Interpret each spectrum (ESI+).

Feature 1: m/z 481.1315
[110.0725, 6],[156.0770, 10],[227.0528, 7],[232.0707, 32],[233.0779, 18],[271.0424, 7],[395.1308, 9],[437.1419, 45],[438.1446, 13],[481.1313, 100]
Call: C20H26NaO12+; most likely C20H26O12 as [M+Na]+. No structure assigned. Class: Organooxygen compounds. Retention 121 s.
Chance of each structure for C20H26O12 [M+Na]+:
COc1cc(C=CCO)cc(OC)c1OC1OC(COC(=O)CC(=O)O)C(O)C(O)C1O (in silico): 0.19
none of these: 0.81
Assigned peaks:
481.1313 C20H26NaO12+ precursor
437.1419 C19H26NaO10+ loss of CO2
395.1308 C17H24NaO9+ loss of C3H2O3
271.0424 C9H12NaO8+
233.0779 C11H14NaO4+
232.0707 C11H13NaO4+•
227.0528 C8H12NaO6+

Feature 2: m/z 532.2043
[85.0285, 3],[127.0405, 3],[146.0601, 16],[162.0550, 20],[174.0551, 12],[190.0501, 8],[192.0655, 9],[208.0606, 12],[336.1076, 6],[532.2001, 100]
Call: Not annotated. Retention 93 s.

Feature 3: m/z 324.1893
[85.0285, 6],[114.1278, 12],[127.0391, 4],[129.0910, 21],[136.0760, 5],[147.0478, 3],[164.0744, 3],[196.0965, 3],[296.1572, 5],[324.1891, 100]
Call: C14H27N3NaO4+; most likely C14H27N3O4 as [M+Na]+. No structure assigned. This ion alone may not settle the call. Retention 93 s.
Assigned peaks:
324.1891 C14H27N3NaO4+ precursor
296.1572 C12H23N3NaO4+ loss of C2H4
196.0965 C10H14NO3+ loss of C4H13N2NaO
136.0760 C8H10NO+ loss of C6H17N2NaO3
129.0910 C7H13O2+ loss of C7H14N3NaO2
127.0391 C6H7O3+ loss of C8H20N3NaO
114.1278 C7H16N+
85.0285 C4H5O2+

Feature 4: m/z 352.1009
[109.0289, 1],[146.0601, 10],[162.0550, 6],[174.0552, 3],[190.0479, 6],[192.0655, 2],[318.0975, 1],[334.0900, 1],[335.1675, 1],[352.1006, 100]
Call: C14H19NNaO8+; most likely C14H19NO8 as [M+Na]+. No structure assigned. Class: Organooxygen compounds. This ion alone may not settle the call. Retention 68 s.
Assigned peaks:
352.1006 C14H19NNaO8+ precursor
334.0900 C14H17NNaO7+ loss of H2O
192.0655 C10H10NO3+ loss of C4H9NaO5
190.0479 C8H9NNaO3+ loss of C6H10O5
174.0552 C10H8NO2+ loss of C4H11NaO6
162.0550 C9H8NO2+ loss of C5H11NaO6
146.0601 C9H8NO+
109.0289 C6H5O2+

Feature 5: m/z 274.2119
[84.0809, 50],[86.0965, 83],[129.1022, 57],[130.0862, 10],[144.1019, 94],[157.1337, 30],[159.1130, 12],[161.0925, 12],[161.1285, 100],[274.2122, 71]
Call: Level 3: related to the [M+H]+ ion of Lysyl-Isoleucine, CCC(C)C(NC(=O)C(N)CCCCN)C(=O)O, with +CH2 (+14.0157 Da). Likely C13H27N3O3, observed as [M+H]+. The formula is firmer than the structure. Retention 33 s.
Assigned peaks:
274.2122 C13H28N3O3+ precursor
161.1285 C7H17N2O2+ loss of C6H11NO
161.0925 C6H13N2O3+ loss of C7H15N
157.1337 C8H17N2O+ loss of C5H11NO2
144.1019 C7H14NO2+ loss of C6H14N2O
130.0862 C6H12NO2+ loss of C7H16N2O
129.1022 C6H13N2O+ loss of C7H15NO2
86.0965 C5H12N+ loss of C8H16N2O3
84.0809 C5H10N+ loss of C8H18N2O3

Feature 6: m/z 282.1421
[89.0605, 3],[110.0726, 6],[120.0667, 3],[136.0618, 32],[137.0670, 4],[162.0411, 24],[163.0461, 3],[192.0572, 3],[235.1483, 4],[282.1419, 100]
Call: No confident match or formula. Retention 57 s.

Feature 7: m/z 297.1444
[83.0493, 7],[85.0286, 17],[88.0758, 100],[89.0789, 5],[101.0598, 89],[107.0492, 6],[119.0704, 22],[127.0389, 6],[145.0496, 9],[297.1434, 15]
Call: Tentative composition C14H21N2O5+. This ion alone may not settle the call. Retention 34 s.
Assigned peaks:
297.1434 C14H21N2O5+ precursor
145.0496 C6H9O4+ loss of C8H12N2O
127.0389 C6H7O3+ loss of C8H14N2O2
119.0704 C5H11O3+ loss of C9H10N2O2
107.0492 C7H7O+ loss of C7H14N2O4
101.0598 C5H9O2+ loss of C9H12N2O3
88.0758 C4H10NO+
85.0286 C4H5O2+
83.0493 C5H7O+

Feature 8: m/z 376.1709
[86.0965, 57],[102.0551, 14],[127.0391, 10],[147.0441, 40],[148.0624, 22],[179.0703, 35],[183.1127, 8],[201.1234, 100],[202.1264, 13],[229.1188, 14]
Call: C15H26N3O8+; most likely C15H25N3O8 as [M+H]+. No structure assigned. Retention 89 s.
Assigned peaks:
229.1188 C10H17N2O4+ loss of C5H9NO4
201.1234 C9H17N2O3+ loss of C6H9NO5
183.1127 C9H15N2O2+ loss of C6H11NO6
179.0703 C10H11O3+ loss of C5H15N3O5
148.0624 C8H8N2O+•
147.0441 C9H7O2+
127.0391 C6H7O3+
102.0551 C4H8NO2+
86.0965 C5H12N+

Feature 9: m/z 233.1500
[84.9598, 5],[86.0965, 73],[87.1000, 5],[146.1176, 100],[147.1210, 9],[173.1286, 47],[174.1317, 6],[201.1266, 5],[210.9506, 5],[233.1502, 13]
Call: C10H21N2O4+; most likely C10H20N2O4 as [M+H]+. No structure assigned. Class: Carboxylic acids and derivatives. Retention 99 s.
Chance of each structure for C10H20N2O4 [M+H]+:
CCC(C)C(NC(=O)C(N)CO)C(=O)OC (in silico): 0.12
none of these: 0.88
Assigned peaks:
233.1502 C10H21N2O4+ precursor
173.1286 C8H17N2O2+ loss of C2H4O2
146.1176 C7H16NO2+ loss of C3H5NO2
86.0965 C5H12N+ loss of C5H9NO4

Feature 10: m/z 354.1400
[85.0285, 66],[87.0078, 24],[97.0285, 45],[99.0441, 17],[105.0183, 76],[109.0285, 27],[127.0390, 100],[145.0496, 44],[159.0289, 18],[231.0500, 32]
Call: C13H24NO10+; most likely C13H20O10 as [M+NH4]+. No structure assigned. Retention 45 s.
Assigned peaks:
159.0289 C6H7O5+ loss of C7H17NO5
145.0496 C6H9O4+
127.0390 C6H7O3+
109.0285 C6H5O2+
105.0183 C3H5O4+
99.0441 C5H7O2+
97.0285 C5H5O2+
87.0078 C3H3O3+
85.0285 C4H5O2+

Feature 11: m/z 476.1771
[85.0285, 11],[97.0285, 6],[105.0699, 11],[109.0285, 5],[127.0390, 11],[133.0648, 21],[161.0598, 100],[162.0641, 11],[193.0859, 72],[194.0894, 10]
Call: C20H30NO12+; most likely C20H26O12 as [M+NH4]+. No structure assigned. Class: Organooxygen compounds. Retention 122 s.
Chance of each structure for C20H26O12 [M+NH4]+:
COc1cc(C=CCO)cc(OC)c1OC1OC(COC(=O)CC(=O)O)C(O)C(O)C1O (in silico): 0.20
none of these: 0.80
Assigned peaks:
193.0859 C11H13O3+
161.0598 C10H9O2+
133.0648 C9H9O+
127.0390 C6H7O3+
109.0285 C6H5O2+
105.0699 C8H9+
97.0285 C5H5O2+
85.0285 C4H5O2+

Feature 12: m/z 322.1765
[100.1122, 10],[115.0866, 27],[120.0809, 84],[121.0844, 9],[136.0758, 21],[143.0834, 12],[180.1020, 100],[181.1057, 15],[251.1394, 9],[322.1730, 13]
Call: C16H24N3O4+; most likely C16H23N3O4 as [M+H]+. No structure assigned. Retention 133 s.
Chance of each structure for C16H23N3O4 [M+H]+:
COC(=O)C(Cc1ccccc1)NC(=O)C(C)NC(=O)C(C)N (in silico): 0.21
none of these: 0.79
Assigned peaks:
322.1730 C16H24N3O4+ precursor
251.1394 C13H19N2O3+ loss of C3H5NO
180.1020 C10H14NO2+ loss of C6H10N2O2
136.0758 C8H10NO+ loss of C8H14N2O3
120.0809 C8H10N+
115.0866 C5H11N2O+
100.1122 C6H14N+

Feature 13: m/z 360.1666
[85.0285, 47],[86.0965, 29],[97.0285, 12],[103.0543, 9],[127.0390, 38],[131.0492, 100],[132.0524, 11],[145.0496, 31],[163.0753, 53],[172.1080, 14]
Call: The ion is C16H26NO8+. Retention 94 s.
Assigned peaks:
163.0753 C10H11O2+ loss of C6H15NO6
145.0496 C6H9O4+
131.0492 C9H7O+
127.0390 C6H7O3+
103.0543 C8H7+
97.0285 C5H5O2+
85.0285 C4H5O2+

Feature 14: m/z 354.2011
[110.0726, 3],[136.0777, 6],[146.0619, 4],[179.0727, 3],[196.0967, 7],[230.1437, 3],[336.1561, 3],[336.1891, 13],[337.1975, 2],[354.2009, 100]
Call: C15H29N3NaO5+; most likely C15H29N3O5 as [M+Na]+. No structure assigned. This ion alone may not settle the call. Retention 91 s.
Assigned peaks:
354.2009 C15H29N3NaO5+ precursor
336.1891 C15H27N3NaO4+ loss of H2O
196.0967 C10H14NO3+ loss of C5H15N2NaO2
179.0727 C13H9N+•

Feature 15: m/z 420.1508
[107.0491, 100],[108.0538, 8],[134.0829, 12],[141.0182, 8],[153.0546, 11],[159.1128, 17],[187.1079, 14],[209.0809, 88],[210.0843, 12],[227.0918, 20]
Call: C17H26NO11+; most likely C17H22O11 as [M+NH4]+. No structure assigned. Class: Organooxygen compounds. Retention 95 s.
Assigned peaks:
227.0918 C11H15O5+ loss of C6H11NO6
209.0809 C11H13O4+
153.0546 C8H9O3+
141.0182 C6H5O4+
107.0491 C7H7O+

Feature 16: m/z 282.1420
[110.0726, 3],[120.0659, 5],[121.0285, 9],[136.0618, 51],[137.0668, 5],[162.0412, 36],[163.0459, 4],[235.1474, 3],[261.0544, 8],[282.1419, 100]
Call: No annotation. Retention 63 s.

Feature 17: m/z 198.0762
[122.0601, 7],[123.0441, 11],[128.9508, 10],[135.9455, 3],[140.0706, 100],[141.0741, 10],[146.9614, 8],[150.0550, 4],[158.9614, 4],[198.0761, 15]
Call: C9H12NO4+; most likely C9H11NO4 as [M+H]+. No structure assigned. Retention 90 s.
Chance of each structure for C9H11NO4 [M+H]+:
2-hydroxy-N-(2-hydroxy-4-methoxyphenyl)acetamide, COc1ccc(NC(=O)CO)c(O)c1: 0.16
COc1ccc(O)c(NC(=O)CO)c1 (in silico): 0.03
none of these: 0.81
Assigned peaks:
198.0761 C9H12NO4+ precursor
140.0706 C7H10NO2+ loss of C2H2O2
123.0441 C7H7O2+ loss of C2H5NO2
122.0601 C7H8NO+ loss of C2H4O3

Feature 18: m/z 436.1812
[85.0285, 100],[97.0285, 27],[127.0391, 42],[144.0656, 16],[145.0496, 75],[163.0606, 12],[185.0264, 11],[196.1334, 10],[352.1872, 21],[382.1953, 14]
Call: C18H30NO11+; most likely C18H26O11 as [M+NH4]+. No structure assigned. Retention 57 s.
Chance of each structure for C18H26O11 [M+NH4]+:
OCC1OC(OC2C(Oc3ccccc3)OC(CO)C(O)C2O)C(O)C(O)C1O: 0.22
OCC1OC(OC2C(CO)OC(Oc3ccccc3)C(O)C2O)C(O)C(O)C1O: 0.17
none of these: 0.61
Assigned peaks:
196.1334 C11H18NO2+
163.0606 C6H11O5+
145.0496 C6H9O4+
127.0391 C6H7O3+
97.0285 C5H5O2+
85.0285 C4H5O2+

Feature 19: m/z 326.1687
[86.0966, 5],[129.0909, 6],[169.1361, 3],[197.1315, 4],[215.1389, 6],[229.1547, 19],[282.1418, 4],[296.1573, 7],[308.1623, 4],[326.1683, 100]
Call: C13H25N3NaO5+; most likely C13H25N3O5 as [M+Na]+. No structure assigned. Class: Polypeptides. This ion alone may not settle the call. Retention 113 s.
Assigned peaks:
326.1683 C13H25N3NaO5+ precursor
296.1573 C12H23N3NaO4+ loss of CH2O
282.1418 C11H21N3NaO4+ loss of C2H4O
229.1547 C11H21N2O3+ loss of C2H4NNaO2
215.1389 C10H19N2O3+ loss of C3H6NNaO2
129.0909 C7H13O2+ loss of C6H12N3NaO3
86.0966 C5H12N+

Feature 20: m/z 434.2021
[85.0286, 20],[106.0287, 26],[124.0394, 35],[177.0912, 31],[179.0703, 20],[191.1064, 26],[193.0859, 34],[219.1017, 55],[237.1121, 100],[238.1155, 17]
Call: The ion is C19H32NO10+. Retention 122 s.
Assigned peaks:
237.1121 C13H17O4+ loss of C6H15NO6
219.1017 C13H15O3+
193.0859 C11H13O3+
191.1064 C12H15O2+
179.0703 C10H11O3+
177.0912 C11H13O2+
85.0286 C4H5O2+

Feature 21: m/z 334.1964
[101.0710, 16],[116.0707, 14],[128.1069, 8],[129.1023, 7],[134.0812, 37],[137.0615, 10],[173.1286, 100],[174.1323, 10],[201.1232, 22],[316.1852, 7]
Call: C14H28N3O6+; most likely C14H27N3O6 as [M+H]+. No structure assigned. Retention 39 s.
Assigned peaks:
316.1852 C14H26N3O5+ loss of H2O
201.1232 C9H17N2O3+ loss of C5H11NO3
173.1286 C8H17N2O2+ loss of C6H11NO4
134.0812 C5H12NO3+
129.1023 C6H13N2O+
128.1069 C7H14NO+
116.0707 C5H10NO2+
101.0710 C4H9N2O+

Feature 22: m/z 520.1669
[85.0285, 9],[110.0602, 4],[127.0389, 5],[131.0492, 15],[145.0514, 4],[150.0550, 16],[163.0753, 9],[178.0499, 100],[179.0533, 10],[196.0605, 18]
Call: The ion is C21H30NO14+. Retention 107 s.
Assigned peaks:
196.0605 C9H10NO4+
178.0499 C9H8NO3+
163.0753 C10H11O2+
150.0550 C8H8NO2+
131.0492 C9H7O+
127.0389 C6H7O3+
110.0602 C6H8NO+
85.0285 C4H5O2+

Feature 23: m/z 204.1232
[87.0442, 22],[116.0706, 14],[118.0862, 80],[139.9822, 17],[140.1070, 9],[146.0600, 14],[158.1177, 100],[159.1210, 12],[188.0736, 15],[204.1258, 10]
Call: The ion is C9H18NO4+. Class: Carboxylic acids and derivatives. Retention 92 s.
Assigned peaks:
158.1177 C8H16NO2+ loss of CH2O2
140.1070 C8H14NO+ loss of CH2O2 + H2O
118.0862 C5H12NO2+ loss of C4H6O2
116.0706 C5H10NO2+ loss of C4H8O2
87.0442 C4H7O2+ loss of C5H11NO2

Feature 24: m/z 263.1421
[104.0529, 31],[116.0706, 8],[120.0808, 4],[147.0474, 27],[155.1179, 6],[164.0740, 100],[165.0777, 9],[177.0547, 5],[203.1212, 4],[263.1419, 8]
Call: C11H23N2O3S+; most likely C11H22N2O3S as [M+H]+. No structure assigned. Class: Carboxylic acids and derivatives. Retention 106 s.
Chance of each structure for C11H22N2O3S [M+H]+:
COC(=O)C(CCSC)NC(=O)C(N)C(C)C (in silico): 0.19
none of these: 0.81
Assigned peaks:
263.1419 C11H23N2O3S+ precursor
164.0740 C6H14NO2S+ loss of C5H9NO
155.1179 C8H15N2O+ loss of C3H8O2S
147.0474 C6H11O2S+ loss of C5H12N2O
120.0808 C8H10N+ loss of C3H13NO3S
116.0706 C5H10NO2+ loss of C6H13NOS
104.0529 C4H10NS+ loss of C7H13NO3

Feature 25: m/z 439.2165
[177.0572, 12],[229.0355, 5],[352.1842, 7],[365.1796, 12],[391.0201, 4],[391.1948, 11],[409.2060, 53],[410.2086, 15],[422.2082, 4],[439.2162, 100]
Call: No confident match or formula. Retention 63 s.

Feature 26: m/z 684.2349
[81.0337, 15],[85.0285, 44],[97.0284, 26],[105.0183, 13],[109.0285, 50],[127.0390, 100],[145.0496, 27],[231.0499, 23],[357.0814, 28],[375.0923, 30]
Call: C27H42NO19+; most likely C27H38O19 as [M+NH4]+. No structure assigned. Retention 118 s.
Assigned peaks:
375.0923 C15H19O11+
357.0814 C15H17O10+
231.0499 C9H11O7+
145.0496 C6H9O4+
127.0390 C6H7O3+
109.0285 C6H5O2+
105.0183 C3H5O4+
97.0284 C5H5O2+
85.0285 C4H5O2+
81.0337 C5H5O+

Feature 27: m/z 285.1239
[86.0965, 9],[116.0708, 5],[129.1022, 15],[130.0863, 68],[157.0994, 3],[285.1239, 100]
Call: C11H22N2NaO3S+; most likely C11H22N2O3S as [M+Na]+. No structure assigned. Class: Carboxylic acids and derivatives. This ion alone may not settle the call. Retention 108 s.
Assigned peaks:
285.1239 C11H22N2NaO3S+ precursor
130.0863 C6H12NO2+ loss of C5H10NNaOS
129.1022 C6H13N2O+ loss of C5H9NaO2S
116.0708 C5H10NO2+ loss of C6H12NNaOS
86.0965 C5H12N+ loss of C6H10NNaO3S

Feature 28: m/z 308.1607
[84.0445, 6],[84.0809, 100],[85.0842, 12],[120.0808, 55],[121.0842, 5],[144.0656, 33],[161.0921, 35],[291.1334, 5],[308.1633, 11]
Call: C15H22N3O4+; most likely C15H21N3O4 as [M+H]+. No structure assigned. Class: Carboxylic acids and derivatives. Retention 96 s.
Chance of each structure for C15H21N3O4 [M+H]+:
COC(=O)C(CCC(N)=O)NC(=O)C(N)Cc1ccccc1 (in silico): 0.20
none of these: 0.80
Assigned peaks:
308.1633 C15H22N3O4+ precursor
291.1334 C15H19N2O4+ loss of NH3
161.0921 C6H13N2O3+ loss of C9H9NO
144.0656 C6H10NO3+ loss of C9H12N2O
120.0808 C8H10N+ loss of C7H12N2O4
84.0809 C5H10N+
84.0445 C4H6NO+

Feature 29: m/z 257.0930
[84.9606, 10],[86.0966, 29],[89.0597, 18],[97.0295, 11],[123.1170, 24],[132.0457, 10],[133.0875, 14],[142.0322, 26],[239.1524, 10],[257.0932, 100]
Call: C9H18N2NaO3S+; most likely C9H18N2O3S as [M+Na]+. No structure assigned. Class: Carboxylic acids and derivatives. This ion alone may not settle the call. Retention 53 s.
Assigned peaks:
257.0932 C9H18N2NaO3S+ precursor
142.0322 C6H8NOS+ loss of C3H10NNaO2
123.1170 C9H15+ loss of H3N2NaO3S
89.0597 C4H9O2+ loss of C5H9N2NaOS
86.0966 C5H12N+ loss of C4H6NNaO3S

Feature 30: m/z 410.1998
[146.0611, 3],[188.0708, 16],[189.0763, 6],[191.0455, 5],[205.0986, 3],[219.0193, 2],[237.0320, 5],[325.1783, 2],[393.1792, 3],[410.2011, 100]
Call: The ion is C15H33NNaO10+. This ion alone may not settle the call. Retention 65 s.
Assigned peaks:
410.2011 C15H33NNaO10+ precursor
188.0708 C11H10NO2+
146.0611 C9H8NO+

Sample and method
Source: Zea mays with Bacillus subtilis
Acquired on: Q-Exactive
Preparation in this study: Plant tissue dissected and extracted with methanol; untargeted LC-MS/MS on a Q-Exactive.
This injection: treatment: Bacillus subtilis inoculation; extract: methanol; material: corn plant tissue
Dataset: Corn-Bacillus Interaction V
